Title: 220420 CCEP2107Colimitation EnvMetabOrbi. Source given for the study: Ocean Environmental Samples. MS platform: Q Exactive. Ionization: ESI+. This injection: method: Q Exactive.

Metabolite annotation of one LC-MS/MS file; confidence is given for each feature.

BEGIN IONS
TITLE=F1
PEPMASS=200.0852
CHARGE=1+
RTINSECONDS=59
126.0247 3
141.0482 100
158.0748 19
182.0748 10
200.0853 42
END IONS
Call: Ion C8H14N3OS+, likely [M+H]+ of C8H13N3OS; structure open.
Annotated peaks: 141.0482: C6H9N2S+ | 158.0748: C6H12N3S+ | 182.0748: C8H12N3S+ | 200.0853: C8H14N3OS+ precursor
Ranked candidates for C8H13N3OS [M+H]+: N-[2-(2-methylsulfanyl-1H-imidazol-5-yl)ethyl]acetamide, CSc1ncc(CCNC(C)=O)[nH]1 (0.10) | other (0.90)

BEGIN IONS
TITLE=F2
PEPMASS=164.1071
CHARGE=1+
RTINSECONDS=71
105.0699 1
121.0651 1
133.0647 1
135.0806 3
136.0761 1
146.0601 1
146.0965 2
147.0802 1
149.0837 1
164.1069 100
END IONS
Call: Ion C10H14NO+, likely [M+H]+ of C10H13NO; structure open.
Annotated peaks: 105.0699: C8H9+ | 121.0651: C8H9O+ | 133.0647: C9H9O+ | 135.0806: C9H11O+ | 136.0761: C8H10NO+ | 146.0965: C10H12N+ | 147.0802: C10H11O+ | 149.0837: C9H11NO+• | 164.1069: C10H14NO+ precursor

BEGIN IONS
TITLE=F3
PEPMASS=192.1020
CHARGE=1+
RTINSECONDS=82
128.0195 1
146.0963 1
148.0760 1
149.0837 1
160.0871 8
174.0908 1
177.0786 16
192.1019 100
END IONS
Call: Ion formula C11H14NO2+; adduct and structure open.
Annotated peaks: 174.0908: C11H12NO+ | 177.0786: C10H11NO2+• | 192.1019: C11H14NO2+ precursor

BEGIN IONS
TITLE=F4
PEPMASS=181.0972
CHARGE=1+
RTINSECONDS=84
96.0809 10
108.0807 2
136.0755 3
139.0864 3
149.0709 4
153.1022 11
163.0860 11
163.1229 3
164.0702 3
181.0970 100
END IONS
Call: Ion formula C9H13N2O2+; adduct and structure open.
Annotated peaks: 96.0809: C6H10N+ | 108.0807: C7H10N+ | 136.0755: C8H10NO+ | 139.0864: C7H11N2O+ | 149.0709: C8H9N2O+ | 153.1022: C8H13N2O+ | 163.0860: C9H11N2O+ | 164.0702: C9H10NO2+ | 181.0970: C9H13N2O2+ precursor

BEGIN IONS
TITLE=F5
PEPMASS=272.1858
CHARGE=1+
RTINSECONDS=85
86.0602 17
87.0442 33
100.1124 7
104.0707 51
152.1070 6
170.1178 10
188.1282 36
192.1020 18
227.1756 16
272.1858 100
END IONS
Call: Ion C14H26NO4+, likely [M+H]+ of C14H25NO4; structure open.
Annotated peaks: 86.0602: C4H8NO+ | 87.0442: C4H7O2+ | 100.1124: C6H14N+ | 104.0707: C4H10NO2+ | 152.1070: C9H14NO+ | 170.1178: C9H16NO2+ | 188.1282: C9H18NO3+ | 192.1020: C11H14NO2+ | 272.1858: C14H26NO4+ precursor

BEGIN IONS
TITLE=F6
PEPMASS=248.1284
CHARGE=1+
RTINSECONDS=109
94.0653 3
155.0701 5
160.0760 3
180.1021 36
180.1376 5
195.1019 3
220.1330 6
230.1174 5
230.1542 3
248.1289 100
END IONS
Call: Ion formula C14H18NO3+; adduct and structure open.
Annotated peaks: 94.0653: C6H8N+ | 155.0701: C8H11O3+ | 160.0760: C10H10NO+ | 180.1021: C10H14NO2+ | 195.1019: C11H15O3+ | 220.1330: C13H18NO2+ | 230.1174: C14H16NO2+ | 248.1289: C14H18NO3+ precursor

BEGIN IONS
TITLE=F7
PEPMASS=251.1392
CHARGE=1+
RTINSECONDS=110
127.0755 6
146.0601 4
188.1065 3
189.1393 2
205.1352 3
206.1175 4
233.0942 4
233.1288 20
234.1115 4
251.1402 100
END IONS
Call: Ion formula C13H19N2O3+; adduct and structure open.
Annotated peaks: 127.0755: C7H11O2+ | 146.0601: C9H8NO+ | 188.1065: C12H14NO+ | 189.1393: C12H17N2+ | 206.1175: C12H16NO2+ | 233.1288: C13H17N2O2+ | 251.1402: C13H19N2O3+ precursor

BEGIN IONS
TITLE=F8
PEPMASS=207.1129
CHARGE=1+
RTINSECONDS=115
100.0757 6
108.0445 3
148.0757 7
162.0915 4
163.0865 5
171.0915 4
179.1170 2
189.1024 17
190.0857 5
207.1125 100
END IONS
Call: Ion formula C11H15N2O2+; adduct and structure open.
Annotated peaks: 100.0757: C5H10NO+ | 108.0445: C6H6NO+ | 148.0757: C9H10NO+ | 162.0915: C10H12NO+ | 163.0865: C9H11N2O+ | 171.0915: C11H11N2+ | 189.1024: C11H13N2O+ | 190.0857: C11H12NO2+ | 207.1125: C11H15N2O2+ precursor

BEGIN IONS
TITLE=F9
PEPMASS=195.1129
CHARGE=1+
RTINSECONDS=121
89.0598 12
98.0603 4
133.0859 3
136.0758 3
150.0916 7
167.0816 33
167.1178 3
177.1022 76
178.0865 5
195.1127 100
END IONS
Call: Ion formula C10H15N2O2+; adduct and structure open.
Annotated peaks: 98.0603: C5H8NO+ | 136.0758: C8H10NO+ | 150.0916: C9H12NO+ | 167.0816: C8H11N2O2+ | 177.1022: C10H13N2O+ | 178.0865: C10H12NO2+ | 195.1127: C10H15N2O2+ precursor

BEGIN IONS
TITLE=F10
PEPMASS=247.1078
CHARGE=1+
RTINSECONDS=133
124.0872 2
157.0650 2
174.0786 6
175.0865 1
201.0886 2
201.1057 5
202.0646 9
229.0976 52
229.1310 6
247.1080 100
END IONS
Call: Ion C13H15N2O3+, likely [M+H]+ of C13H14N2O3; structure open.
Annotated peaks: 157.0650: C11H9O+ | 174.0786: C10H10N2O+• | 229.0976: C13H13N2O2+ | 247.1080: C13H15N2O3+ precursor

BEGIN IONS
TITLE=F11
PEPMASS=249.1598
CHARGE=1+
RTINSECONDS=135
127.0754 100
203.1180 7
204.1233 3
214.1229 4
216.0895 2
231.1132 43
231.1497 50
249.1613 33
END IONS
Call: Ion formula C14H21N2O2+; adduct and structure open.
Annotated peaks: 127.0754: C7H11O2+ | 203.1180: C12H15N2O+ | 231.1497: C14H19N2O+ | 249.1613: C14H21N2O2+ precursor

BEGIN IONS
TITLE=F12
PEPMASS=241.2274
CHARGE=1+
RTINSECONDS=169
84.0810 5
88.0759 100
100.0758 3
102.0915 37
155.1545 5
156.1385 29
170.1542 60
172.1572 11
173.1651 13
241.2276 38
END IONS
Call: Ion formula C14H29N2O+; adduct and structure open.
Annotated peaks: 84.0810: C5H10N+ | 88.0759: C4H10NO+ | 102.0915: C5H12NO+ | 155.1545: C9H19N2+ | 156.1385: C9H18NO+ | 170.1542: C10H20NO+ | 173.1651: C9H21N2O+ | 241.2276: C14H29N2O+ precursor

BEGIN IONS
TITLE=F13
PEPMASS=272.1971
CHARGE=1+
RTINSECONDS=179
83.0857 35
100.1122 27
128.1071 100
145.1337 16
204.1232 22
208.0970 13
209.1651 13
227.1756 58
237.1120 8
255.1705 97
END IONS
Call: Ion formula C13H26N3O3+; adduct and structure open. Likely class: Carboxylic acids and derivatives.
Annotated peaks: 83.0857: C6H11+ | 100.1122: C6H14N+ | 128.1071: C7H14NO+ | 145.1337: C7H17N2O+ | 209.1651: C12H21N2O+ | 227.1756: C12H23N2O2+ | 255.1705: C13H23N2O3+

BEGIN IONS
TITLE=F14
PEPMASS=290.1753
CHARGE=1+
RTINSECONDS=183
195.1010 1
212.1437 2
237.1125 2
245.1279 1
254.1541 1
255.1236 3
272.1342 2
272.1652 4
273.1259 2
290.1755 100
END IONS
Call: Ion formula C17H24NO3+; adduct and structure open.
Annotated peaks: 195.1010: C11H15O3+ | 212.1437: C15H18N+ | 254.1541: C17H20NO+ | 272.1652: C17H22NO2+ | 290.1755: C17H24NO3+ precursor

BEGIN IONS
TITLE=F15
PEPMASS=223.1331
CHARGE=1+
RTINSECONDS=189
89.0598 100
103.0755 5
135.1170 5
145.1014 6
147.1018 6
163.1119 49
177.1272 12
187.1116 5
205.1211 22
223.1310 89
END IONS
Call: No confident match or formula.

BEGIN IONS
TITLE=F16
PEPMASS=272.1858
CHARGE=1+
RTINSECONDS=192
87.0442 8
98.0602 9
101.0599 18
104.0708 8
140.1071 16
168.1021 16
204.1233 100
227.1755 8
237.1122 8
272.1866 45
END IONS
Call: Best ion formula, uncertain: C14H26NO4+.
Annotated peaks: 87.0442: C4H7O2+ | 98.0602: C5H8NO+ | 101.0599: C5H9O2+ | 104.0708: C4H10NO2+ | 140.1071: C8H14NO+ | 168.1021: C9H14NO2+ | 204.1233: C9H18NO4+ | 272.1866: C14H26NO4+ precursor

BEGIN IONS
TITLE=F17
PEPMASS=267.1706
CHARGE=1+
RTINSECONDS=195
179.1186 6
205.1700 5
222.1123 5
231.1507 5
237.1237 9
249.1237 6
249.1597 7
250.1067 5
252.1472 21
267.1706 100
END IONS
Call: Best ion formula, uncertain: C14H23N2O3+.
Annotated peaks: 179.1186: C10H15N2O+ | 205.1700: C13H21N2+ | 222.1123: C12H16NO3+ | 237.1237: C12H17N2O3+ | 249.1597: C14H21N2O2+ | 252.1472: C13H20N2O3+• | 267.1706: C14H23N2O3+ precursor

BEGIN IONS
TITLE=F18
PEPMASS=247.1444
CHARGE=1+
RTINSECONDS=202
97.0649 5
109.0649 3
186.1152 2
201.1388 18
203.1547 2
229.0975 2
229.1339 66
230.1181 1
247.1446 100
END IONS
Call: Ion formula C14H19N2O2+; adduct and structure open.
Annotated peaks: 97.0649: C6H9O+ | 201.1388: C13H17N2+ | 229.1339: C14H17N2O+ | 247.1446: C14H19N2O2+ precursor

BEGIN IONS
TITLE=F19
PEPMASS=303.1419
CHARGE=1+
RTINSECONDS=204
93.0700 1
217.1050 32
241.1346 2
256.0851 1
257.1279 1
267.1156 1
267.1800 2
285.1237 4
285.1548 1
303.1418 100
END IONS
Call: Ion C12H24NaO7+, likely [M+Na]+ of C12H24O7; structure open. This ion alone may not settle the call.
Annotated peaks: 217.1050: C8H18NaO5+ | 303.1418: C12H24NaO7+ precursor

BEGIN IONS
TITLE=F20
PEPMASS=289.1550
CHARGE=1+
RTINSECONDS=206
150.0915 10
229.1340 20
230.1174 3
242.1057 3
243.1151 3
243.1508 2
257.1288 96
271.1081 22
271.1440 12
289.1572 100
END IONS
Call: No confident match or formula.
